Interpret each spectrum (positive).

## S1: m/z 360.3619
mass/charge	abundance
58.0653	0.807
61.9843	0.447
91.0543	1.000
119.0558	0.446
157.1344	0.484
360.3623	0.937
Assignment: Composition C25H46N+; not identified further. It comes off at 19.9 min. Collision energy 50.
Fragment ions: 58.0653 = C3H8N+ | 91.0543 = C7H7+ | 360.3623 = C25H46N+ precursor

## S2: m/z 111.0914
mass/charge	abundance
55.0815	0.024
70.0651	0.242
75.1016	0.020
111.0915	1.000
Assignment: Composition C6H11N2+; not identified further. It comes off at 19.9 min. Collision energy 50.
Fragment ions: 70.0651 = C4H8N+ loss of C2H3N | 111.0915 = C6H11N2+ precursor

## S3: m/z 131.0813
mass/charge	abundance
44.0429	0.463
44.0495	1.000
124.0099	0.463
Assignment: Composition C5H11N2O2+; not identified further. It comes off at 20.0 min. Collision energy 50.
Fragment ions: 44.0495 = C2H6N+ loss of C3H5NO2

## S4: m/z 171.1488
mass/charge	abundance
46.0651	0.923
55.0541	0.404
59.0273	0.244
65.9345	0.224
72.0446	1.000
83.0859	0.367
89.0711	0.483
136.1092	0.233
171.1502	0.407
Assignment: Best structure, with high confidence: 3-Cyclohexyl-1,1-dimethylurea, CN(C)C(=O)NC1CCCCC1 (C9H18N2O, [M+H]+). It comes off at 19.9 min. Collision energy 50.
Fragment ions: 46.0651 = C2H8N+ loss of C7H11NO | 55.0541 = C4H7+ loss of C5H12N2O | 72.0446 = C3H6NO+ loss of C6H13N | 83.0859 = C6H11+ (piece *C1CCCCC1) | 89.0711 = C3H9N2O+ loss of C6H10 | 171.1502 = C9H19N2O+ precursor
Possible structures for C9H18N2O [M+H]+ (probability): 3-Cyclohexyl-1,1-dimethylurea, CN(C)C(=O)NC1CCCCC1: 0.91 | other: 0.09

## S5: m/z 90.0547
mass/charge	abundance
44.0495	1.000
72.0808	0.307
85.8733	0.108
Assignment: Composition C3H8NO2+; not identified further. It comes off at 19.9 min. Collision energy 50.
Fragment ions: 44.0495 = C2H6N+ loss of CH2O2
Possible structures for C3H7NO2 [M+H]+ (probability): Alanine, CC(N)C(=O)O: 0.14 | Sarcosine, CNCC(=O)O: 0.03 | other: 0.83

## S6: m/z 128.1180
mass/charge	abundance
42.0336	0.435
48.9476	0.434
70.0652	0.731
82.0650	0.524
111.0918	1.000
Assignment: Ion C6H14N3+, likely [M+H]+ of C6H13N3; structure open. It comes off at 20.0 min. Collision energy 50.
Fragment ions: 42.0336 = C2H4N+ loss of C4H10N2 | 70.0652 = C4H8N+ loss of C2H6N2 | 82.0650 = C5H8N+ loss of CH6N2 | 111.0918 = C6H11N2+ loss of NH3
Possible structures for C6H13N3 [M+H]+ (probability): NCCN1C=CNCC1 (in silico): 0.13 | other: 0.87

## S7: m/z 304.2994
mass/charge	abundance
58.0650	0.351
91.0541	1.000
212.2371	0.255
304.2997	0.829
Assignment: Composition C21H38N+; not identified further. It comes off at 19.9 min. Collision energy 50.
Fragment ions: 58.0650 = C3H8N+ | 91.0541 = C7H7+ | 212.2371 = C14H30N+ loss of C7H8 | 304.2997 = C21H38N+ precursor

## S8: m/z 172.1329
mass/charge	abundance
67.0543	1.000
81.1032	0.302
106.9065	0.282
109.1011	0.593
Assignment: Composition C9H18NO2+; not identified further. It comes off at 19.9 min. Collision energy 50.
Fragment ions: 67.0543 = C5H7+ loss of C4H11NO2 | 109.1011 = C8H13+ loss of CH5NO2

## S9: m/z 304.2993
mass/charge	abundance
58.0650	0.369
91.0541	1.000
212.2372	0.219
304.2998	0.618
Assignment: [M]+ of C21H38N: Benzododecinium, CCCCCCCCCCCC[N+](C)(C)Cc1ccccc1, or an isomer much like it. It comes off at 20.0 min. Collision energy 50.
Fragment ions: 58.0650 = C3H8N+ | 91.0541 = C7H7+ | 212.2372 = C14H30N+ loss of C7H8 | 304.2998 = C21H38N+ precursor
Possible structures for C21H38N [M]+ (probability): Benzododecinium, CCCCCCCCCCCC[N+](C)(C)Cc1ccccc1: 0.97 | other: 0.03

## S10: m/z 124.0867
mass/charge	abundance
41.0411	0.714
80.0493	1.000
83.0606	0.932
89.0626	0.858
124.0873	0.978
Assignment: Composition C6H10N3+; not identified further. It comes off at 19.9 min. Collision energy 50.
Fragment ions: 80.0493 = C5H6N+ loss of CH4N2 | 83.0606 = C4H7N2+ loss of C2H3N | 124.0873 = C6H10N3+ precursor

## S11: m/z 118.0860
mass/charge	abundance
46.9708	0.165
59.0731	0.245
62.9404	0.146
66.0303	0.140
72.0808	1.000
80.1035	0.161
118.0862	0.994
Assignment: Composition C5H12NO2+; not identified further. Class: Carboxylic acids and derivatives. It comes off at 20.0 min. Collision energy 50.
Fragment ions: 72.0808 = C4H10N+ loss of CH2O2 | 118.0862 = C5H12NO2+ precursor

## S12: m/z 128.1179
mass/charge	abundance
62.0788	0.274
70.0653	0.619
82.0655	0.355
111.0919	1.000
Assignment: Composition C6H14N3+; not identified further. It comes off at 19.9 min. Collision energy 50.
Fragment ions: 70.0653 = C4H8N+ loss of C2H6N2 | 82.0655 = C5H8N+ loss of CH6N2 | 111.0919 = C6H11N2+ loss of NH3

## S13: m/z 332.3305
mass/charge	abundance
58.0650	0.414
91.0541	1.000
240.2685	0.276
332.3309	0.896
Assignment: [M]+ of C23H42N: Benzyl-dimethyl-tetradecylammonium, CCCCCCCCCCCCCC[N+](C)(C)Cc1ccccc1, or an isomer much like it. Class: Benzene and substituted derivatives. It comes off at 19.9 min. Collision energy 50.
Fragment ions: 58.0650 = C3H8N+ | 91.0541 = C7H7+ | 240.2685 = C16H34N+ loss of C7H8 | 332.3309 = C23H42N+ precursor
Possible structures for C23H42N [M]+ (probability): Benzyl-dimethyl-tetradecylammonium, CCCCCCCCCCCCCC[N+](C)(C)Cc1ccccc1: 0.97 | other: 0.03

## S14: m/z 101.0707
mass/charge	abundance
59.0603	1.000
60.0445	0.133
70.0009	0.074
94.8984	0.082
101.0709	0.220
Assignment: Composition C4H9N2O+; not identified further. It comes off at 20.0 min. Collision energy 50.
Fragment ions: 59.0603 = C2H7N2+ loss of C2H2O | 60.0445 = C2H6NO+ loss of C2H3N | 101.0709 = C4H9N2O+ precursor

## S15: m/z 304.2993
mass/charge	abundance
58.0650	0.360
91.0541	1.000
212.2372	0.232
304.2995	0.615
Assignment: Composition C21H38N+; not identified further. It comes off at 19.8 min. Collision energy 50.
Fragment ions: 58.0650 = C3H8N+ | 91.0541 = C7H7+ | 212.2372 = C14H30N+ loss of C7H8 | 304.2995 = C21H38N+ precursor

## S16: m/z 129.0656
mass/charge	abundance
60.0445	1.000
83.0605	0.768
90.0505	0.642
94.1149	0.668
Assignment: Composition C5H9N2O2+; not identified further. It comes off at 20.0 min. Collision energy 50.
Fragment ions: 60.0445 = C2H6NO+ loss of C3H3NO | 83.0605 = C4H7N2+ loss of CH2O2
Possible structures for C5H8N2O2 [M+H]+ (probability): 2-(2-cyanoethylamino)acetic acid, N#CCCNCC(=O)O: 0.15 | other: 0.85

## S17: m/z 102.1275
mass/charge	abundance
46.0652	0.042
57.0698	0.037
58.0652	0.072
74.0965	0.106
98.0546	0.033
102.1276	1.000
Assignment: Composition C6H16N+; not identified further. It comes off at 19.8 min. Collision energy 50.
Fragment ions: 46.0652 = C2H8N+ loss of C4H8 | 57.0698 = C4H9+ loss of C2H7N | 58.0652 = C3H8N+ loss of C3H8 | 74.0965 = C4H12N+ loss of C2H4 | 102.1276 = C6H16N+ precursor

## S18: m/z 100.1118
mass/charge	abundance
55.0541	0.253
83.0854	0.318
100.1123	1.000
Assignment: Composition C6H14N+; not identified further. It comes off at 20.0 min. Collision energy 50.
Fragment ions: 55.0541 = C4H7+ loss of C2H7N | 83.0854 = C6H11+ loss of NH3 | 100.1123 = C6H14N+ precursor

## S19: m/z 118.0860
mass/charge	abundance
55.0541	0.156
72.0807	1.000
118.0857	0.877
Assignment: Composition C5H12NO2+; not identified further. It comes off at 19.8 min. Collision energy 50.
Fragment ions: 55.0541 = C4H7+ loss of CH5NO2 | 72.0807 = C4H10N+ loss of CH2O2 | 118.0857 = C5H12NO2+ precursor

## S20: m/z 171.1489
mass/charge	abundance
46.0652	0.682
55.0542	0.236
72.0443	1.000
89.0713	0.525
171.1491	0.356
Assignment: Best structure, with high confidence: 3-Cyclohexyl-1,1-dimethylurea, CN(C)C(=O)NC1CCCCC1 (C9H18N2O, [M+H]+). Class: Organic carbonic acids and derivatives. It comes off at 19.9 min. Collision energy 50.
Fragment ions: 46.0652 = C2H8N+ loss of C7H11NO | 55.0542 = C4H7+ loss of C5H12N2O | 72.0443 = C3H6NO+ loss of C6H13N | 89.0713 = C3H9N2O+ loss of C6H10 | 171.1491 = C9H19N2O+ precursor
Possible structures for C9H18N2O [M+H]+ (probability): 3-Cyclohexyl-1,1-dimethylurea, CN(C)C(=O)NC1CCCCC1: 0.92 | other: 0.08

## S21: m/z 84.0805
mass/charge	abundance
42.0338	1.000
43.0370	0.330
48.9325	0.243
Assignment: Composition C5H10N+; not identified further. May be an in-source fragment. It comes off at 20.0 min. Collision energy 50.
Fragment ions: 42.0338 = C2H4N+ loss of C3H6

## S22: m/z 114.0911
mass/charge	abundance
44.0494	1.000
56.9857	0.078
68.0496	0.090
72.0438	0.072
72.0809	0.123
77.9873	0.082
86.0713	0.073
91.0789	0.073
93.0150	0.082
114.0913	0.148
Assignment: Composition C6H12NO+; not identified further. It comes off at 19.9 min. Collision energy 50.
Fragment ions: 44.0494 = C2H6N+ loss of C4H6O | 68.0496 = C4H6N+ loss of C2H6O | 72.0438 = C3H6NO+ loss of C3H6 | 72.0809 = C4H10N+ loss of C2H2O | 114.0913 = C6H12NO+ precursor

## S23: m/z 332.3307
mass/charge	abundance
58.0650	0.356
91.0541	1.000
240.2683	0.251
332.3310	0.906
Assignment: [M]+ of C23H42N: Benzyl-dimethyl-tetradecylammonium, CCCCCCCCCCCCCC[N+](C)(C)Cc1ccccc1, or an isomer much like it. It comes off at 19.9 min. Collision energy 50.
Fragment ions: 58.0650 = C3H8N+ | 91.0541 = C7H7+ | 240.2683 = C16H34N+ loss of C7H8 | 332.3310 = C23H42N+ precursor
Possible structures for C23H42N [M]+ (probability): Benzyl-dimethyl-tetradecylammonium, CCCCCCCCCCCCCC[N+](C)(C)Cc1ccccc1: 0.97 | other: 0.03

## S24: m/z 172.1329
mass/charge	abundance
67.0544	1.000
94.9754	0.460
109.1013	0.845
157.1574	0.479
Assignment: Composition C9H18NO2+; not identified further. It comes off at 19.9 min. Collision energy 50.
Fragment ions: 67.0544 = C5H7+ loss of C4H11NO2 | 109.1013 = C8H13+ loss of CH5NO2

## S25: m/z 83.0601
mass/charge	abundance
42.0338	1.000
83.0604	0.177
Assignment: Composition C4H7N2+; not identified further. It comes off at 19.9 min. Collision energy 50.
Fragment ions: 42.0338 = C2H4N+ loss of C2H3N | 83.0604 = C4H7N2+ precursor

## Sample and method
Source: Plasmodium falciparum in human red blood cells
Instrument: Thermo Orbitrap Exploris 240
Material: red blood cells
Dose: 41 µM
Health: infected
Time: 8 h
Strain: PfD7-GFP
This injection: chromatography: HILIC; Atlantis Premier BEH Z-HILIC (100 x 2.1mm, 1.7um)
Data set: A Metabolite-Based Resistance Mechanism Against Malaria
